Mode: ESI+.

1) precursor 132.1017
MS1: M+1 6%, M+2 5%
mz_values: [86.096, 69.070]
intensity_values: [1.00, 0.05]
annotation: ["C5H12N+ (CH2O2 lost)", "C5H9+ (CH5NO2 lost)"]
Assignment: Likely formula C6H13NO2 ([M+H]+, ion C6H14NO2+). Likely class: Carboxylic acids and derivatives. Eluted at 6.6 min. Energy setting: 40.
Candidates for C6H13NO2 [M+H]+, with the chance of each: Isoleucine, CCC(C)C(N)C(=O)O: 0.22 | Leucine, CC(C)CC(N)C(=O)O: 0.12 | Norleucine, CCCCC(N)C(=O)O: 0.04 | something else: 0.62

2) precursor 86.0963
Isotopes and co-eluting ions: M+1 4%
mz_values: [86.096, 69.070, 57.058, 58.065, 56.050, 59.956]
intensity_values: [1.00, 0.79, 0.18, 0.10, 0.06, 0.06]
annotation: ["C5H12N+ (precursor)", "C5H9+ (NH3 lost)", null, "C3H8N+ (C2H4 lost)", "C3H6N+ (C2H6 lost)", null]
Assignment: Ion formula C5H12N+; adduct and structure open. Eluted at 6.6 min. Energy setting: 40.

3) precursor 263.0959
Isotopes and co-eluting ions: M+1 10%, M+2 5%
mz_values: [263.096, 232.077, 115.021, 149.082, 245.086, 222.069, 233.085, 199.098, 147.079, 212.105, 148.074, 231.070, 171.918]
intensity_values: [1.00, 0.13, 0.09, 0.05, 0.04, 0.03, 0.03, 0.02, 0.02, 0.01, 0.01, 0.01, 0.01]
annotation: ["C12H15N4OS+ (precursor)", "C11H12N4S+•", "C5H7OS+", "C7H9N4+", "C12H13N4S+ (H2O lost)", "C10H12N3OS+ (C2H3N lost)", "C11H13N4S+ (CH2O lost)", "C11H11N4+ (CH4OS lost)", "C8H9N3+•", null, null, "C11H11N4S+ (CH4O lost)", null]
Assignment: C12H14N4OS, seen as [M+H]+; assigned to Thiochrome, CC1=C(CCO)SC2=Nc3nc(C)ncc3CN21. Likely class: Diazines. Eluted at 6.6 min. Energy setting: 40.
Candidates for C12H14N4OS [M+H]+, with the chance of each: Thiochrome, CC1=C(CCO)SC2=Nc3nc(C)ncc3CN21: 0.95 | something else: 0.05

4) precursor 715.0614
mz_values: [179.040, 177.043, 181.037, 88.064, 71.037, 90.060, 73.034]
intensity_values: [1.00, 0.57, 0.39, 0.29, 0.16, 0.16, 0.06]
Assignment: Formula C27H13F3N8O13 ([M+H]+), rings plus double bonds: 24. No structure assigned. Eluted at 6.7 min. Energy setting: 40.

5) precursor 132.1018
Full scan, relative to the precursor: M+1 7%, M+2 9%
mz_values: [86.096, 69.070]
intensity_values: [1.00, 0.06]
annotation: ["C5H12N+ (CH2O2 lost)", "C5H9+ (CH5NO2 lost)"]
Assignment: Likely formula C6H13NO2 ([M+H]+, ion C6H14NO2+). Eluted at 6.4 min. Energy setting: 40.
Candidates for C6H13NO2 [M+H]+, with the chance of each: Isoleucine, CCC(C)C(N)C(=O)O: 0.22 | Leucine, CC(C)CC(N)C(=O)O: 0.12 | Norleucine, CCCCC(N)C(=O)O: 0.04 | something else: 0.62

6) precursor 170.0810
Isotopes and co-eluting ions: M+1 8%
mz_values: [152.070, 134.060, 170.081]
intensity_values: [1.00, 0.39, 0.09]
annotation: ["C8H10NO2+ (H2O lost)", "C8H8NO+ (2 H2O lost)", "C8H12NO3+ (precursor)"]
Assignment: C8H11NO3, seen as [M+H]+; assigned to pyridoxine, Cc1ncc(CO)c(CO)c1O. Eluted at 6.5 min. Energy setting: 40.
Candidates for C8H11NO3 [M+H]+, with the chance of each: pyridoxine, Cc1ncc(CO)c(CO)c1O: 0.91 | something else: 0.09

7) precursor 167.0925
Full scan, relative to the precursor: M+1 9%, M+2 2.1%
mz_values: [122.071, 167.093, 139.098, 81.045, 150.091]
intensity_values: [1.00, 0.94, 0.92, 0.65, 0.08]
annotation: ["C6H8N3+ (CH3NO lost)", "C7H11N4O+ (precursor)", "C6H11N4+ (CO lost)", "C4H5N2+ (C3H6N2O lost)", null]
Assignment: Ion formula C7H11N4O+; adduct and structure open. Eluted at 6.4 min. Energy setting: 40.

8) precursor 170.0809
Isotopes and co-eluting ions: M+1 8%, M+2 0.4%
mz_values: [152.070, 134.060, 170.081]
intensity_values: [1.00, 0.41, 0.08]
annotation: ["C8H10NO2+ (H2O lost)", "C8H8NO+ (2 H2O lost)", "C8H12NO3+ (precursor)"]
Assignment: C8H11NO3, seen as [M+H]+; assigned to pyridoxine, Cc1ncc(CO)c(CO)c1O. Likely class: Pyridines and derivatives. Eluted at 6.3 min. Energy setting: 40.
Candidates for C8H11NO3 [M+H]+, with the chance of each: pyridoxine, Cc1ncc(CO)c(CO)c1O: 0.91 | something else: 0.09

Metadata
Source: Mus musculus
Instrument: Thermo Q Exactive Orbitrap
Genotype: wild type
Material: embryonic stem cell derived eye organoids
Treatment: none (no isotopic labeling)
Extract: 80% methanol
Strain: Rx-GFP knock-in EB5 embryonic stem cell line
This injection: chromatography: HILIC; XBridge BEH Amide (100 x 3.0mm, 3.5um)
Data set: Natural abundance of isotopic metabolite detection in mouse eye orgnaoids.
Repository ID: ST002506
